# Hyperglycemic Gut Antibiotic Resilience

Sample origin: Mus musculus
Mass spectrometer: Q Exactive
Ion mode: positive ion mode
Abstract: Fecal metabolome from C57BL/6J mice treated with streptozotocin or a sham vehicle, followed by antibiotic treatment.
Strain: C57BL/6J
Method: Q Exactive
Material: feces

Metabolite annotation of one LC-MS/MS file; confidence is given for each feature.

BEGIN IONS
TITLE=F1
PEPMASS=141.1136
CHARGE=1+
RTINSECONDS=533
58.0654 6 C3H8N+ (loss of C3H5N3)
70.0653 5
71.0605 9 C3H7N2+ (loss of C3H6N2)
72.0807 4
85.0760 30 C4H9N2+ (loss of C2H4N2)
98.0713 19 C4H8N3+ (loss of C2H5N)
100.1118 7
112.0869 68 C5H10N3+ (loss of CH3N)
116.9721 3
122.9631 3
123.0545 3
141.1134 100 precursor
END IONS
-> Neutral formula C6H12N4 ([M+H]+); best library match Methenamine, SMILES C1N2CN3CN1CN(C2)C3. (Organoheterocyclic compounds > Triazinanes)

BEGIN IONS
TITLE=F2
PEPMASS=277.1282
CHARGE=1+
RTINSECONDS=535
68.9971 7 C3HO2+
105.0184 11 C3H5O4+
111.0076 8 C5H3O3+
115.0391 8 C5H7O3+
129.0181 13 C5H5O4+
133.0494 22 C5H9O4+
139.0026 6
157.0496 100 C7H9O4+
END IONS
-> Level 2: Triethyl citrate | C12H20O7 | [M+H]+ | CCOC(=O)CC(O)(CC(=O)OCC)C(=O)OCC

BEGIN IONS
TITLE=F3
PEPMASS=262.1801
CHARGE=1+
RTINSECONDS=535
53.9275 3
57.0701 13 C4H9+
58.0654 41 C3H8N+
142.9517 4
161.0955 5 C11H13O+
262.1800 100 precursor
END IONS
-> Composition C16H24NO2+; not identified further. Estimated probability 0.98.

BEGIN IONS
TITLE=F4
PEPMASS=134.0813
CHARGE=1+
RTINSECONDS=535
56.0497 14 C3H6N+ (loss of C2H6O3)
57.0338 32 C3H5O+ (loss of C2H7NO2)
86.0600 22 C4H8NO+ (loss of CH4O2)
89.9758 6
104.0706 14 C4H10NO2+ (loss of CH2O)
116.0706 22 C5H10NO2+ (loss of H2O)
134.0811 100 precursor
END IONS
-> Likely formula C5H11NO3 ([M+H]+, ion C5H12NO3+). Estimated probability 0.94.
Ranked candidates for C5H11NO3 [M+H]+: 0.30 [4-(hydroxymethyl)-1,3-oxazolidin-4-yl]methanol, OCC1(CO)COCN1; 0.05 6-amino-1,3-dioxepan-5-ol, NC1COCOCC1O; 0.65 something else

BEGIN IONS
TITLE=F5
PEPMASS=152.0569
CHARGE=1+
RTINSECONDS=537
69.9849 3
106.0653 3
109.0507 3 C4H5N4+ (loss of HNCO)
110.0347 6 C4H4N3O+ (loss of CH2N2)
128.0462 4
135.0300 15 C5H3N4O+ (loss of NH3)
152.0569 100 precursor
END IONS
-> Composition C5H6N5O+; not identified further. Class: Imidazopyrimidines. Estimated probability 1.00.

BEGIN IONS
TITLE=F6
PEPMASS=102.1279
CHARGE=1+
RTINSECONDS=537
57.0701 8 C4H9+ (loss of C2H7N)
58.0653 5 C3H8N+ (loss of C3H8)
60.0809 36 C3H10N+ (loss of C3H6)
74.0964 10 C4H12N+ (loss of C2H4)
102.1277 100 precursor
END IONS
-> Composition C6H16N+; not identified further. Estimated probability 1.00.

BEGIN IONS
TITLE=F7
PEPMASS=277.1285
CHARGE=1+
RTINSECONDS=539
105.0185 7 C3H5O4+
115.0390 7 C5H7O3+
129.0185 10 C5H5O4+
133.0495 24 C5H9O4+
157.0137 4
157.0497 100 C7H9O4+
203.0913 6 C9H15O5+ (loss of C3H6O2)
END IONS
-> C12H20O7, seen as [M+H]+. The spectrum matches Triethyl citrate, CCOC(=O)CC(O)(CC(=O)OCC)C(=O)OCC (MSI level 2).

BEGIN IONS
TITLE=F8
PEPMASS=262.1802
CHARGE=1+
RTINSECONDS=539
57.0701 15 C4H9+
58.0655 41 C3H8N+
67.9264 4
147.0809 6 C10H11O+
163.8833 4
189.0915 6 C12H13O2+ (loss of C4H11N)
262.1801 100 precursor
END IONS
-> Composition C16H24NO2+; not identified further. Estimated probability 1.00.

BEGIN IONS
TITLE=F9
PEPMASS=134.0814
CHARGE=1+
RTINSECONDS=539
56.0496 18 C3H6N+ (loss of C2H6O3)
57.0337 21 C3H5O+ (loss of C2H7NO2)
86.0599 21 C4H8NO+ (loss of CH4O2)
104.0704 18 C4H10NO2+ (loss of CH2O)
116.0707 26 C5H10NO2+ (loss of H2O)
134.0811 100 precursor
END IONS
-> Likely formula C5H11NO3 ([M+H]+, ion C5H12NO3+). Estimated probability 0.95.
Ranked candidates for C5H11NO3 [M+H]+: 0.30 [4-(hydroxymethyl)-1,3-oxazolidin-4-yl]methanol, OCC1(CO)COCN1; 0.05 6-amino-1,3-dioxepan-5-ol, NC1COCOCC1O; 0.65 something else

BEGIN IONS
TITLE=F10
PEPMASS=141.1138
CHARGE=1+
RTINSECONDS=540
58.0654 10 C3H8N+ (loss of C3H5N3)
70.0653 4
71.0603 6 C3H7N2+ (loss of C3H6N2)
76.0493 3
83.0854 4
85.0761 30 C4H9N2+ (loss of C2H4N2)
98.0717 17 C4H8N3+ (loss of C2H5N)
100.1123 5
112.0871 78 C5H10N3+ (loss of CH3N)
116.9725 5
118.9676 4
141.1136 100 precursor
END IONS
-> Methenamine, C6H12N4, [M+H]+, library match (level 2). SMILES C1N2CN3CN1CN(C2)C3

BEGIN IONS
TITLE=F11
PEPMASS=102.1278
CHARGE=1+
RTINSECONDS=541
57.0700 7 C4H9+ (loss of C2H7N)
58.0651 4 C3H8N+ (loss of C3H8)
60.0809 34 C3H10N+ (loss of C3H6)
72.0806 2 C4H10N+ (loss of C2H6)
74.0962 11 C4H12N+ (loss of C2H4)
102.1275 100 precursor
END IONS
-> Composition C6H16N+; not identified further. Class: Organonitrogen compounds. Estimated probability 1.00.

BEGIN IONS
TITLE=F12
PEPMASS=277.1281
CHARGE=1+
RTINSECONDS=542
68.9972 6 C3HO2+
105.0181 6 C3H5O4+
111.0075 4 C5H3O3+
115.0393 4 C5H7O3+
129.0184 10 C5H5O4+
133.0494 24 C5H9O4+
139.0024 6
157.0495 100 C7H9O4+
203.0914 7 C9H15O5+ (loss of C3H6O2)
END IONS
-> [M+H]+, C12H20O7, CCOC(=O)CC(O)(CC(=O)OCC)C(=O)OCC, Triethyl citrate [level 2]

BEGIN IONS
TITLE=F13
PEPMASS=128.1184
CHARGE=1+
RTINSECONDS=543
50.9734 5
55.0544 11 C4H7+ (loss of C2H7N3)
58.0654 16 C3H8N+ (loss of C3H6N2)
70.0652 66 C4H8N+ (loss of C2H6N2)
82.0651 22 C5H8N+ (loss of CH6N2)
85.0761 26 C4H9N2+ (loss of C2H5N)
86.0597 6
86.0964 8 C5H12N+ (loss of CH2N2)
100.0757 11
111.0917 100 C6H11N2+ (loss of NH3)
128.1177 10 precursor
END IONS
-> Likely formula C6H13N3 ([M+H]+, ion C6H14N3+). Estimated probability 0.90.
Ranked candidates for C6H13N3 [M+H]+: 0.23 2-(2-methyl-4,5-dihydroimidazol-1-yl)ethanamine, CC1=NCCN1CCN; 0.06 (2-methyl-1,4,5,6-tetrahydropyrimidin-6-yl)methanamine, CC1=NCCC(CN)N1; 0.04 2,6-dimethyl-1,4,5,6-tetrahydropyrimidin-4-amine, CC1=NC(N)CC(C)N1; 0.67 something else

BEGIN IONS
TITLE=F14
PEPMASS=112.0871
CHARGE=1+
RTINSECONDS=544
52.9390 13
69.0447 17 C3H5N2+ (loss of C2H5N)
70.0652 37 C4H8N+ (loss of CH2N2)
71.0603 33 C3H7N2+ (loss of C2H3N)
94.0403 16
95.0239 22
112.0870 100 precursor
END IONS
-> Composition C5H10N3+; not identified further. May be an in-source fragment. Estimated probability 1.00.

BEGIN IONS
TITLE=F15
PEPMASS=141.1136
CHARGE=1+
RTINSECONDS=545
58.0655 6 C3H8N+ (loss of C3H5N3)
63.9068 4
70.0652 7
71.0602 11 C3H7N2+ (loss of C3H6N2)
72.0810 4
85.0760 37 C4H9N2+ (loss of C2H4N2)
98.0712 19 C4H8N3+ (loss of C2H5N)
100.1120 17
112.0869 77 C5H10N3+ (loss of CH3N)
141.1135 100 precursor
END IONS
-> Putatively Methenamine (C6H12N4, [M+H]+): C1N2CN3CN1CN(C2)C3. Class: Triazinanes.

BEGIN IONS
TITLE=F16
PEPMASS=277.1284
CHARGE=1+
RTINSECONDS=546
68.9971 9 C3HO2+
105.0183 8 C3H5O4+
111.0077 4 C5H3O3+
115.0389 6 C5H7O3+
129.0180 14 C5H5O4+
133.0495 29 C5H9O4+
157.0496 100 C7H9O4+
203.0915 9 C9H15O5+ (loss of C3H6O2)
END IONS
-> [M+H]+, C12H20O7, O(CC)C(=O)CC(O)(CC(=O)OCC)C(=O)OCC, Triethyl citrate [level 2]. (Organic acids and derivatives > Carboxylic acids and derivatives)

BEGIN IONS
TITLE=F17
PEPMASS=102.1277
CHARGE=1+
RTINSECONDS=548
57.0701 6 C4H9+ (loss of C2H7N)
58.0652 5 C3H8N+ (loss of C3H8)
60.0809 27 C3H10N+ (loss of C3H6)
72.0807 2 C4H10N+ (loss of C2H6)
74.0963 12 C4H12N+ (loss of C2H4)
102.1276 100 precursor
END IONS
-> Composition C6H16N+; not identified further. Class: Organonitrogen compounds. Estimated probability 1.00.

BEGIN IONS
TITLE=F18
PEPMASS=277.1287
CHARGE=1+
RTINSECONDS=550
68.9973 8 C3HO2+
105.0184 9 C3H5O4+
111.0079 5 C5H3O3+
115.0389 6 C5H7O3+
129.0185 14 C5H5O4+
133.0499 25 C5H9O4+
139.0027 10
157.0499 100 C7H9O4+
203.0919 9 C9H15O5+ (loss of C3H6O2)
END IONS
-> [M+H]+ of Triethyl citrate (C12H20O7); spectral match. CCOC(=O)CC(O)(CC(=O)OCC)C(=O)OCC
